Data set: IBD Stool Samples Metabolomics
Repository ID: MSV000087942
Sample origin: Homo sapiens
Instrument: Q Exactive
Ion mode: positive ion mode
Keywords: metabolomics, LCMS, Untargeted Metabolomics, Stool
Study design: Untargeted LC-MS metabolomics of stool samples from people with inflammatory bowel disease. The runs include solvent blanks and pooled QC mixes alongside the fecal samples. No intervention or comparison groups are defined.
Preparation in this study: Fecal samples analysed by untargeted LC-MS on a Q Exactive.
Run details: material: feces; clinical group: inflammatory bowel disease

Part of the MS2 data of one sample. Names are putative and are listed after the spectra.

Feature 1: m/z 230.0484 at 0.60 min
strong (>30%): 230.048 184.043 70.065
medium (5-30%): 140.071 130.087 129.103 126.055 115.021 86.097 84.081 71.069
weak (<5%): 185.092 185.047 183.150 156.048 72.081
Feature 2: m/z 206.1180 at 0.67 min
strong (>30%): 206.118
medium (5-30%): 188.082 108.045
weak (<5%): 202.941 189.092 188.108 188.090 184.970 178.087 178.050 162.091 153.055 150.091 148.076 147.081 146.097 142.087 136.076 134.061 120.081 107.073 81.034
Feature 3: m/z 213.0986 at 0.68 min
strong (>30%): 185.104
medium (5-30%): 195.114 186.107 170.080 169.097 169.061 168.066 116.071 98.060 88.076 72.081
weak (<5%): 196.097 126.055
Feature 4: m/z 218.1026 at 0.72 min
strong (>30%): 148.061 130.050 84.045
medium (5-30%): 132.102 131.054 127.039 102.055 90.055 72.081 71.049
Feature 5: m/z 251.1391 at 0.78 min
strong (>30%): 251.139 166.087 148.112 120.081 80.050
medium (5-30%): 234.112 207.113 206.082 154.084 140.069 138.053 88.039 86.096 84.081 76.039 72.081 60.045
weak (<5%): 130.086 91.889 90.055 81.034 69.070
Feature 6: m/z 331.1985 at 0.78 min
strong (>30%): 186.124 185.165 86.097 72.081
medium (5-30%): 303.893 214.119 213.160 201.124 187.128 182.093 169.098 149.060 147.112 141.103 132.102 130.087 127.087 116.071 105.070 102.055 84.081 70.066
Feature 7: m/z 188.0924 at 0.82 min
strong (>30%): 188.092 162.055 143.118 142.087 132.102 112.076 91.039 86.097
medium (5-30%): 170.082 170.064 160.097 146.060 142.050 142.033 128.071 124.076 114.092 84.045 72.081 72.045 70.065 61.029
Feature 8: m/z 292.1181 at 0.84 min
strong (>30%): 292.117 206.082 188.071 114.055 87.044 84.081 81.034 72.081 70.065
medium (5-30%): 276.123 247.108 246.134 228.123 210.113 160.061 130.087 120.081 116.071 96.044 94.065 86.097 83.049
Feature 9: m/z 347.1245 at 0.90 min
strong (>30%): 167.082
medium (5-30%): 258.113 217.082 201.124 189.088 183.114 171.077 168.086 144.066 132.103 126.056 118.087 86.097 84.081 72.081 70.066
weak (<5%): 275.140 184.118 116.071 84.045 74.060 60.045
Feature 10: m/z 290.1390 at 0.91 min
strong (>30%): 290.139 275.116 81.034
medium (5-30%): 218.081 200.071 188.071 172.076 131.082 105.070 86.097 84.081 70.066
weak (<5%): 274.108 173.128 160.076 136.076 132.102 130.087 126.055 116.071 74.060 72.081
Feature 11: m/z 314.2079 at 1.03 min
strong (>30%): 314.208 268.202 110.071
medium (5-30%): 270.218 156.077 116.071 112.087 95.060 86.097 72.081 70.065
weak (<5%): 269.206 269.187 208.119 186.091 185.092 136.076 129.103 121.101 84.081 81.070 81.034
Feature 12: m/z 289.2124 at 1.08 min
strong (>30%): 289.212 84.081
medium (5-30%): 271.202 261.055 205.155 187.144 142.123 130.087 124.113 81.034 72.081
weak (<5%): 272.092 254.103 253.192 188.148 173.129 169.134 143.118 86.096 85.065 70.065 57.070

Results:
1 (230.0484): Composition C9H12NO4S+; not identified further. Likely class: Carboxylic acids and derivatives. Estimated probability 0.99.
Assigned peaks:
230.048 precursor
184.043 C8H10NO2S+ (loss of CH2O2)
156.048 C7H10NOS+ (loss of C2H2O3)
140.071 C7H10NO2+ (loss of C2H2O2S)
130.087 C6H12NO2+ (loss of C3O2S)
126.055 C6H8NO2+
115.021 C5H7OS+
84.081 C5H10N+
70.065 C4H8N+
2 (206.1180): Composition C12H16NO2+; not identified further.
Structure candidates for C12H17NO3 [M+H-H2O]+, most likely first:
15% Bucetin, CCOc1ccc(NC(=O)CC(C)O)cc1
85% none of these
Assigned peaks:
206.118 precursor
189.092 C12H13O2+ (loss of NH3)
188.108 C12H14NO+ (loss of H2O)
178.087 C10H12NO2+ (loss of C2H4)
162.091 C10H12NO+ (loss of C2H4O)
150.091 C9H12NO+ (loss of C3H4O)
148.076 C9H10NO+ (loss of C3H6O)
147.081 C10H11O+ (loss of C2H5NO)
146.097 C10H12N+ (loss of C2H4O2)
142.087 C7H12NO2+ (loss of C5H4)
136.076 C8H10NO+ (loss of C4H6O)
134.061 C8H8NO+ (loss of C4H8O)
120.081 C8H10N+ (loss of C4H6O2)
108.045 C6H6NO+ (loss of C6H10O)
107.073 C7H9N+•
81.034 C5H5O+
3 (213.0986): Likely formula C8H12N4O3 ([M+H]+, ion C8H13N4O3+). Estimated probability 0.90.
Structure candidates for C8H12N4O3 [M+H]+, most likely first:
48% CN(C=O)c1c(N)n(C)c(=O)n(C)c1=O
52% none of these
Assigned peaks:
185.104 C7H13N4O2+ (loss of CO)
170.080 C6H10N4O2+•
169.061 C7H9N2O3+ (loss of CH4N2)
126.055 C6H8NO2+ (loss of C2H5N3O)
116.071 C5H10NO2+ (loss of C3H3N3O)
98.060 C5H8NO+
88.076 C4H10NO+
72.081 C4H10N+
4 (218.1026): Level 2: C9H15NO5 | [M+H]+ | CCCC(=O)NC(CCC(=O)O)C(=O)O.
Assigned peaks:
148.061 C5H10NO4+ (loss of C4H6O)
132.102 C6H14NO2+ (loss of C3H2O3)
130.050 C5H8NO3+ (loss of C4H8O2)
102.055 C4H8NO2+
84.045 C4H6NO+
72.081 C4H10N+
71.049 C4H7O+
5 (251.1391): Composition C13H19N2O3+; not identified further. Estimated probability 0.94.
Assigned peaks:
251.139 precursor
234.112 C13H16NO3+ (loss of NH3)
207.113 C11H15N2O2+ (loss of C2H4O)
206.082 C11H12NO3+ (loss of C2H7N)
166.087 C9H12NO2+ (loss of C4H7NO)
148.112 C10H14N+
130.086 C6H12NO2+
120.081 C8H10N+
90.055 C3H8NO2+
88.039 C3H6NO2+
86.096 C5H12N+
84.081 C5H10N+
81.034 C5H5O+
80.050 C5H6N+
76.039 C2H6NO2+
72.081 C4H10N+
69.070 C5H9+
60.045 C2H6NO+
6 (331.1985): Likely formula C14H26N4O5 ([M+H]+, ion C14H27N4O5+). Estimated probability 0.94.
Assigned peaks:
214.119 C9H16N3O3+
213.160 C11H21N2O2+
201.124 C9H17N2O3+
186.124 C8H16N3O2+
185.165 C10H21N2O+
182.093 C8H12N3O2+
169.098 C8H13N2O2+
149.060 C9H9O2+
147.112 C6H15N2O2+
141.103 C7H13N2O+
132.102 C6H14NO2+
130.087 C6H12NO2+
127.087 C6H11N2O+
116.071 C5H10NO2+
105.070 C8H9+
102.055 C4H8NO2+
86.097 C5H12N+
84.081 C5H10N+
72.081 C4H10N+
70.066 C4H8N+
7 (188.0924): Composition C8H14NO4+; not identified further.
Assigned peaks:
188.092 precursor
170.082 C8H12NO3+ (loss of H2O)
160.097 C7H14NO3+ (loss of CO)
142.087 C7H12NO2+ (loss of CH2O2)
142.050 C6H8NO3+ (loss of C2H6O)
132.102 C6H14NO2+ (loss of C2O2)
128.071 C6H10NO2+ (loss of C2H4O2)
124.076 C7H10NO+ (loss of CH2O2 + H2O)
114.092 C6H12NO+ (loss of C2H2O3)
112.076 C6H10NO+ (loss of C2H4O3)
91.039 C3H7O3+ (loss of C5H7NO)
86.097 C5H12N+
84.045 C4H6NO+
72.081 C4H10N+
72.045 C3H6NO+
70.065 C4H8N+
61.029 C2H5O2+
8 (292.1181): Best ion formula, uncertain: C15H18NO5+.
Assigned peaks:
292.117 precursor
210.113 C11H16NO3+ (loss of C4H2O2)
206.082 C11H12NO3+ (loss of C4H6O2)
188.071 C11H10NO2+
160.061 C6H10NO4+
130.087 C6H12NO2+
120.081 C8H10N+
116.071 C5H10NO2+
114.055 C5H8NO2+
96.044 C5H6NO+
94.065 C6H8N+
87.044 C4H7O2+
86.097 C5H12N+
84.081 C5H10N+
83.049 C5H7O+
81.034 C5H5O+
72.081 C4H10N+
70.065 C4H8N+
9 (347.1245): Likely formula C17H18N2O6 ([M+H]+, ion C17H19N2O6+).
Assigned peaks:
275.140 C15H19N2O3+ (loss of C2O3)
258.113 C15H16NO3+ (loss of C2H3NO3)
217.082 C8H13N2O5+
189.088 C7H13N2O4+
183.114 C9H15N2O2+
171.077 C7H11N2O3+
167.082 C8H11N2O2+
144.066 C6H10NO3+
126.056 C6H8NO2+
118.087 C5H12NO2+
116.071 C5H10NO2+
86.097 C5H12N+
84.081 C5H10N+
84.045 C4H6NO+
74.060 C3H8NO+
72.081 C4H10N+
70.066 C4H8N+
60.045 C2H6NO+
10 (290.1390): Composition C16H20NO4+; not identified further.
Assigned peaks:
290.139 precursor
275.116 C15H17NO4+•
274.108 C15H16NO4+ (loss of CH4)
218.081 C12H12NO3+ (loss of C4H8O)
200.071 C12H10NO2+ (loss of C4H10O2)
188.071 C11H10NO2+
172.076 C11H10NO+
160.076 C10H10NO+
136.076 C8H10NO+
132.102 C6H14NO2+
130.087 C6H12NO2+
126.055 C6H8NO2+
116.071 C5H10NO2+
105.070 C8H9+
86.097 C5H12N+
84.081 C5H10N+
81.034 C5H5O+
74.060 C3H8NO+
72.081 C4H10N+
70.066 C4H8N+
11 (314.2079): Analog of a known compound (CCCCCCCCC(=O)NC(Cc1c[nH]cn1)C(=O)O); mass difference +18.0106, +H2O. (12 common, 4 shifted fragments) Ion formula C15H28N3O4+. Suggests water added: a hydrated form, or a less dehydrated ion of the same compound. The formula is firmer than the structure.
Assigned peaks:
314.208 precursor
270.218 C14H28N3O2+ (loss of CO2)
269.187 C14H25N2O3+ (loss of CH3NO)
268.202 C14H26N3O2+ (loss of CH2O2)
156.077 C6H10N3O2+
136.076 C8H10NO+
129.103 C6H13N2O+
116.071 C5H10NO2+
112.087 C5H10N3+
110.071 C5H8N3+
95.060 C5H7N2+
86.097 C5H12N+
84.081 C5H10N+
81.070 C6H9+
72.081 C4H10N+
70.065 C4H8N+
12 (289.2124): Likely formula C14H28N2O4 ([M+H]+, ion C14H29N2O4+). Estimated probability 0.94.
Assigned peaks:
289.212 precursor
271.202 C14H27N2O3+ (loss of H2O)
253.192 C14H25N2O2+ (loss of 2 H2O)
205.155 C9H21N2O3+ (loss of C5H8O)
187.144 C9H19N2O2+
173.129 C8H17N2O2+
169.134 C9H17N2O+
143.118 C7H15N2O+
142.123 C8H16NO+
130.087 C6H12NO2+
124.113 C8H14N+
86.096 C5H12N+
85.065 C5H9O+
84.081 C5H10N+
81.034 C5H5O+
72.081 C4H10N+
70.065 C4H8N+
57.070 C4H9+
